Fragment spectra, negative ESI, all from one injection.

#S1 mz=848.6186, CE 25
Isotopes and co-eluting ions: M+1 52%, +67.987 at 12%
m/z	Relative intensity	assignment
140.012	4	C2H7NO4P-
196.038	3
259.243	7	C19H31-
269.249	2
303.234	100	C20H31O2-
305.251	2
333.282	4
365.344	39	C24H45O2-
562.391	7	C29H57NO7P-
798.659	5
848.623	17	C49H87NO8P- (precursor)
ID: Head-group and chain ions give phosphatidylethanolamine: PE 20:4_24:1, C49H88NO8P, [M-H]-. Eluted at 13.1 min.

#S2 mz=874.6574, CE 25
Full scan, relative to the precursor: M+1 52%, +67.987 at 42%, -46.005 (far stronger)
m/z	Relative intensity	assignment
89.024	35
112.985	7
122.106	7
168.043	15	C4H11NO4P-
227.201	10
241.218	33	C15H29O2-
255.233	43	C16H31O2-
269.249	16	C17H33O2-
281.250	41
283.268	9
297.283	10
303.236	16
309.282	21	C20H37O2-
323.297	39	C21H39O2-
325.312	8	C21H41O2-
329.249	12	C22H33O2-
337.314	25
351.329	26
359.300	21
365.345	24
404.357	7
814.647	100
ID: The ion is C48H93NO10P-. Confidence 0.94. Eluted at 13.2 min.

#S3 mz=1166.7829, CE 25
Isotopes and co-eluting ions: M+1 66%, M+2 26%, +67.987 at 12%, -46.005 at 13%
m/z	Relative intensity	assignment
83.013	4
85.029	5	C4H5O2-
87.008	11
89.024	76
97.029	5
101.024	69
113.024	36	C5H5O3-
119.034	29	C4H7O4-
131.034	6	C5H7O4-
143.035	51	C6H7O4-
149.045	5	C5H9O5-
161.045	79	C6H9O5-
179.056	100	C6H11O6-
216.153	4
221.067	58	C8H13O7-
245.067	10	C10H13O7-
263.078	20	C10H15O8-
281.088	5	C10H17O9-
634.618	22
796.674	39
958.721	12	C53H100NO13-
1120.777	99	C59H110NO18- loss of CH2O2
ID: The ion is C60H112NO20-. Confidence 0.99. Eluted at 13.0 min.

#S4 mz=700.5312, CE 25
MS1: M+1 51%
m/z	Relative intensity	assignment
78.958	7
253.219	9	C16H29O2-
255.233	13	C16H31O2-
281.249	100	C18H33O2-
281.282	8
395.102	4
431.124	5
618.566	5
700.532	20	C39H75NO7P- (precursor)
ID: C39H75NO7P-; most likely C39H76NO7P as [M-H]-. No structure assigned. Confidence 0.96. Eluted at 13.0 min.

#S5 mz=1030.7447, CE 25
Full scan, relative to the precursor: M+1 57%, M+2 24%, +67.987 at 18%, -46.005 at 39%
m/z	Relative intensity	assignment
85.028	12
89.024	55
101.024	48	C4H5O3-
113.024	28	C5H5O3-
119.034	28
161.045	17
174.956	47
179.056	36	C6H11O6-
467.048	16
660.633	17	C43H82NO3-
937.847	13
984.736	100	C55H102NO13- loss of CH2O2
ID: The ion is C56H104NO15-. Likely class: Sphingolipids. Confidence 0.92. Eluted at 13.2 min.

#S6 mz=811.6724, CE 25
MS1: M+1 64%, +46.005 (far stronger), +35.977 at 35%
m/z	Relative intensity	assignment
78.958	13
168.043	39	C4H11NO4P-
281.249	2	C18H33O2-
282.254	1
305.250	1
337.312	1
338.315	1
743.574	1
811.673	100	C47H92N2O6P- (precursor)
ID: C47H92N2O6P-; most likely C47H93N2O6P as [M-H]-. No structure assigned. Confidence 0.92. Eluted at 13.2 min.

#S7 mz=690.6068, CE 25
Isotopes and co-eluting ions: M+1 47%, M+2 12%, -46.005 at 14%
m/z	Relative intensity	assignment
109.093	3
138.973	3
229.147	3
235.207	6	C16H27O-
261.224	6	C18H29O-
347.337	3
364.359	7	C24H46NO-
365.341	4
388.360	3
390.376	19	C26H48NO-
406.365	3
599.755	2
614.592	8	C41H76NO2- loss of C2H4O3
644.602	100	C42H78NO3- loss of CH2O2
ID: The ion is C43H80NO5-. Confidence 1.00. Eluted at 13.2 min.

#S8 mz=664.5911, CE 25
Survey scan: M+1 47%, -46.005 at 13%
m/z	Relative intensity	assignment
235.207	6	C16H27O-
261.223	7	C18H29O-
321.318	5
338.345	7	C22H44NO-
339.329	5
364.361	24
380.354	6	C24H46NO2-
570.567	2
586.563	3
588.572	7
614.794	2
618.585	100	C40H76NO3- loss of CH2O2
ID: The ion is C41H78NO5-. Confidence 1.00. Eluted at 13.2 min.

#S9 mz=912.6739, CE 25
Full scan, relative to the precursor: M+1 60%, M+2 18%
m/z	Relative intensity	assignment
112.985	3
168.042	3
224.069	2
253.218	6	C16H29O2-
279.234	12	C18H31O2-
281.250	100	C18H33O2-
307.266	3
309.281	7	C20H37O2-
335.296	13	C22H39O2-
363.328	52	C24H43O2-
365.345	4
588.411	4
852.652	47	C49H91NO8P- loss of C2H4O2
ID: Level 3: PC 18:1_24:2 | C50H94NO8P | [M+HCOO]-. Eluted at 12.9 min.

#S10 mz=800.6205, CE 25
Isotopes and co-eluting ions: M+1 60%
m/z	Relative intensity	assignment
78.958	4
168.043	11	C4H11NO4P-
224.069	3
253.218	5	C16H29O2-
255.234	20	C16H31O2-
281.250	100	C18H33O2-
283.265	5	C18H35O2-
309.281	12	C20H37O2-
311.297	33	C20H39O2-
337.312	35	C22H41O2-
536.376	4
ID: C45H87NO8P-; most likely C45H88NO8P as [M-H]-. No structure assigned. Likely class: Glycerophospholipids. Confidence 1.00. Eluted at 12.8 min.

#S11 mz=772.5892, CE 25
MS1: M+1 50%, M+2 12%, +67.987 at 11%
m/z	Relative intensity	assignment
140.011	4
168.043	3
196.039	2
255.234	4
281.250	42	C18H33O2-
283.265	34	C18H35O2-
309.281	100	C20H37O2-
311.297	12	C20H39O2-
337.312	5	C22H41O2-
480.310	4	C23H47NO7P-
772.590	26	C43H83NO8P- (precursor)
ID: Level 3: PE 38:1 | C43H84NO8P | [M-H]-. Eluted at 13.1 min.

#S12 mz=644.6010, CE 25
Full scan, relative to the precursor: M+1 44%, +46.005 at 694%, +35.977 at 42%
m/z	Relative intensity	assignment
235.207	23	C16H27O-
237.223	2
261.223	19	C18H29O-
264.234	3	C17H30NO-
347.333	14	C24H43O-
364.360	15	C24H46NO-
365.344	12	C24H45O2-
388.359	5	C26H46NO-
390.376	65	C26H48NO-
406.370	10	C26H48NO2-
596.581	6	C41H74NO- loss of CH4O2
612.575	8	C41H74NO2- loss of CH4O
614.591	17	C41H76NO2- loss of CH2O
644.601	100	C42H78NO3- (precursor)
ID: The ion is C42H78NO3-. Confidence 1.00. Eluted at 13.1 min.

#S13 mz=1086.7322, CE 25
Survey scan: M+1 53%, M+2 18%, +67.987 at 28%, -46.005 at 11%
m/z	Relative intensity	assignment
112.985	100	C2H2NaO4-
301.903	10
404.863	6
413.039	6
698.492	6
972.739	18	C54H102NO13-
ID: The ion is C56H105NNaO17-. Another ion of the same compound would help confirm this. Confidence 0.91. Eluted at 13.0 min.

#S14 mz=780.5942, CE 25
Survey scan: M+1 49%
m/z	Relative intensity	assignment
303.234	3
335.297	100	C22H39O2-
444.291	3
462.301	8	C23H45NO6P-
780.594	15	C45H83NO7P- (precursor)
ID: C45H83NO7P-; most likely C45H84NO7P as [M-H]-. No structure assigned. Confidence 1.00. Eluted at 12.8 min.

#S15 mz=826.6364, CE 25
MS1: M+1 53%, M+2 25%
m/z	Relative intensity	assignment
168.043	6	C4H11NO4P-
224.070	3
253.218	21	C16H29O2-
255.234	16	C16H31O2-
281.250	100	C18H33O2-
309.280	6	C20H37O2-
335.297	6	C22H39O2-
337.312	53	C22H41O2-
363.328	31	C24H43O2-
365.343	8	C24H45O2-
562.390	2
826.637	27	C47H89NO8P- (precursor)
ID: The ion is C47H89NO8P-. Confidence 1.00. Eluted at 12.9 min.

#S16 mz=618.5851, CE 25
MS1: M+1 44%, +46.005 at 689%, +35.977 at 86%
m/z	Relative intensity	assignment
209.191	13	C14H25O-
235.207	11	C16H27O-
237.223	9	C16H29O-
238.217	2
263.239	8	C18H31O-
266.249	1
319.302	6	C22H39O-
336.330	6
337.313	5	C22H41O2-
347.332	9	C24H43O-
362.344	28	C24H44NO-
364.360	9	C24H46NO-
365.344	6	C24H45O2-
376.360	2	C25H46NO-
378.339	5	C24H44NO2-
390.376	41	C26H48NO-
406.371	6	C26H48NO2-
570.564	6	C39H72NO- loss of CH4O2
586.558	9	C39H72NO2- loss of CH4O
588.474	1
588.575	14	C39H74NO2- loss of CH2O
618.585	100	C40H76NO3- (precursor)
ID: The ion is C40H76NO3-. Confidence 1.00. Eluted at 13.0 min.

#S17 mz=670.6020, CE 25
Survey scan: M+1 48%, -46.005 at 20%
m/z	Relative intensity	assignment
189.163	15
338.345	35
357.229	13	C19H33O6-
369.180	13
380.354	42	C24H46NO2-
624.597	100	C39H78NO4- loss of CH2O2
ID: The ion is C40H80NO6-. Confidence 1.00. Eluted at 13.2 min.

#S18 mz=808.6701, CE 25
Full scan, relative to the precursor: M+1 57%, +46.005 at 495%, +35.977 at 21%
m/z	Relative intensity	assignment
85.029	7
87.008	3
89.024	78
101.024	57
113.024	32
119.034	44	C4H7O4-
131.034	5
143.034	8
149.045	4
161.045	9	C6H9O5-
179.056	14	C6H11O6-
237.224	5	C16H29O-
263.240	6	C18H31O-
347.333	3
364.362	6
365.344	11	C24H45O2-
390.376	18	C26H48NO-
406.371	4
598.596	4	C41H76NO-
616.608	4
646.617	100	C42H80NO3-
808.671	43	C48H90NO8- (precursor)
ID: [M-H]- of HexCer 42:2;O2, C48H91NO8. Confidence 0.92. Eluted at 13.1 min.

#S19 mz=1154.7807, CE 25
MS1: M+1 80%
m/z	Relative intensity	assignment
89.024	57
101.024	37	C4H5O3-
113.024	40	C5H5O3-
126.066	15
137.164	14
143.035	35	C6H7O4-
161.046	85	C6H9O5-
179.056	87	C6H11O6-
188.123	16
221.067	42	C8H13O7-
222.054	16	C11H10O5-•
263.079	23
348.301	17
622.616	34
784.668	37	C46H90NO8-
940.402	20
1108.777	100	C58H110NO18- loss of CH2O2
ID: The ion is C59H112NO20-. Confidence 0.98. Eluted at 12.8 min.

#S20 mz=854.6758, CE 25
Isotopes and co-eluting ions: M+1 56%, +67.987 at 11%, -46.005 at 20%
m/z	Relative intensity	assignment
83.013	2
85.029	5
89.024	68
101.024	42
113.024	29
119.034	38	C4H7O4-
131.034	4
143.034	7	C6H7O4-
149.045	3
161.045	8	C6H9O5-
179.056	15	C6H11O6-
237.223	3
263.241	2
364.359	4
365.344	8	C24H45O2-
390.375	11	C26H48NO-
406.371	3
646.617	100	C42H80NO3-
808.670	98	C48H90NO8- loss of CH2O2
ID: The ion is C49H92NO10-. Confidence 1.00. Eluted at 13.0 min.

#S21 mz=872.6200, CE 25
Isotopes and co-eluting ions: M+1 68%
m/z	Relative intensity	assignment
86.937	14
138.932	13
152.996	17	C3H6O5P-
217.841	15
283.245	49	C21H31-
327.233	100	C22H31O2-
329.252	13
365.343	100	C24H45O2-
812.659	36
826.678	18
872.621	31	C51H87NO8P- (precursor)
ID: C51H87NO8P-; most likely C51H88NO8P as [M-H]-. No structure assigned. Confidence 0.93. Eluted at 12.8 min.

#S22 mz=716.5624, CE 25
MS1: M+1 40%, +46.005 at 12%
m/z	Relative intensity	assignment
140.012	2
253.218	6	C16H29O2-
255.234	14	C16H31O2-
269.249	100	C17H33O2-
281.249	10	C18H33O2-
301.904	4
446.308	3
464.319	6
716.561	21	C40H79NO7P- (precursor)
ID: C40H79NO7P-; most likely C40H80NO7P as [M-H]-. No structure assigned. Likely class: Glycerophospholipids. Confidence 0.98. Eluted at 12.8 min.

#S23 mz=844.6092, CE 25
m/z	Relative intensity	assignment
78.958	33
89.024	18
101.024	13
119.034	8	C4H7O4-
152.995	42	C3H6O5P-
279.234	22	C18H31O2-
281.249	41	C18H33O2-
283.267	19
307.265	100	C20H35O2-
335.297	81	C22H39O2-
339.328	65	C22H43O2-
367.360	19	C24H47O2-
417.244	12	C28H33O3-
419.257	9
422.403	18	C27H52NO2-
475.322	43	C25H48O6P-
493.331	15	C25H50O7P-
618.585	11	C40H76NO3-
757.579	62	C43H82O8P- loss of C3H5NO2
784.628	81
798.648	14
844.607	19	C46H87NO10P- (precursor)
ID: C46H87NO10P-; most likely C46H88NO10P as [M-H]-. No structure assigned. Confidence 0.97. Eluted at 12.9 min.

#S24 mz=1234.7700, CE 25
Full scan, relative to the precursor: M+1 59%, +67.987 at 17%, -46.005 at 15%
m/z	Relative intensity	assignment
89.023	20
104.004	13
112.985	100	C2F3O2-
277.936	16	C4F2O12-•
887.557	16
1120.777	40
ID: The ion is C61H111F3NO20-. Another ion of the same compound would help confirm this. Confidence 0.95. Eluted at 13.0 min.

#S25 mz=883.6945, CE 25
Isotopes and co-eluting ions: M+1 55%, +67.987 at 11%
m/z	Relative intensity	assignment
78.958	8
96.959	6
96.969	2
168.043	21	C4H11NO4P-
823.673	100	C48H92N2O6P- loss of C2H4O2
824.672	3
ID: Fragments are those of a sphingomyelin. Mass fits SM 44:3;O2, C49H95N2O6P, as [M+HCOO]-. Eluted at 12.9 min.

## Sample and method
Organism or sample type: Homo sapiens
Instrument: ABI Sciex 6600 TripleTOF
Study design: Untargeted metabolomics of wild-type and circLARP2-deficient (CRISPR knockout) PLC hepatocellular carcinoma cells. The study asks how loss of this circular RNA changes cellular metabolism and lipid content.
Material: Cultured cells
Strain: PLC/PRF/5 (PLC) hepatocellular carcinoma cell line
Genotype: circLARP2 knockout
Sample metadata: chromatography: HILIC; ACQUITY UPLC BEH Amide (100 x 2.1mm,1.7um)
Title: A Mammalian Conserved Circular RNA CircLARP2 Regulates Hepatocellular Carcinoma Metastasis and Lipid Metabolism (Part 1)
